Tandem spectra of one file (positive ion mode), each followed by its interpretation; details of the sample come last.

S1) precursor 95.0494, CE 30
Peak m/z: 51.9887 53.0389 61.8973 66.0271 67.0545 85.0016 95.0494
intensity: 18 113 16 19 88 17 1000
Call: Ion formula C6H7O+; adduct and structure open. (p = 1.00). Retention time: 11.8 min.
Peak assignments: 95.0494 precursor; 67.0545 C5H7+ loss of CO; 53.0389 C4H5+ loss of C2H2O
Candidates, with the chance of each: Phenol, Oc1ccccc1 as [M+H]+: 16%; hex-5-en-3-yn-2-one, C=CC#CC(C)=O as [M+H]+: 6%; bicyclo[2.2.0]hex-5-en-2-one, O=C1CC2C=CC12 as [M+H]+: 6%; 2-methylpyrylium, Cc1cccc[o+]1 as [M]+: 4%; something else: 68%

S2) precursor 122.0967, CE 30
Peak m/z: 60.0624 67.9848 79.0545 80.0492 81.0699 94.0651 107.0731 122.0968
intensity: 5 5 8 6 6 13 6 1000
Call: Ion formula C8H12N+; adduct and structure open. (p = 1.00). Retention time: 11.8 min.
Peak assignments: 122.0968 precursor; 107.0731 C7H9N+•; 94.0651 C6H8N+ loss of C2H4; 81.0699 C6H9+ loss of C2H3N; 80.0492 C5H6N+ loss of C3H6; 79.0545 C6H7+ loss of C2H5N

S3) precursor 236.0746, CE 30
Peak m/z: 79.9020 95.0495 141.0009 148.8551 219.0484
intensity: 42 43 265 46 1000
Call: Best structure, with high confidence: Diphenylsulfone, O=S(=O)(c1ccccc1)c1ccccc1 (C12H10O2S, [M+NH4]+). (p = 0.95). Retention time: 11.8 min.
Peak assignments: 219.0484 C12H11O2S+ loss of NH3; 141.0009 C6H5O2S+ from *S(=O)(=O)c1ccccc1; 95.0495 C6H7O+
Candidates for C12H10O2S [M+NH4]+, with the chance of each: Diphenylsulfone, O=S(=O)(c1ccccc1)c1ccccc1: 95%; something else: 5%

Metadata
Sample origin: Homo sapiens
MS platform: Thermo Q Exactive Plus Orbitrap
Material: jejunum lumen supernatant
Time: time point 8
Method: HILIC, positive mode
This injection: factor: Time point 8
Title: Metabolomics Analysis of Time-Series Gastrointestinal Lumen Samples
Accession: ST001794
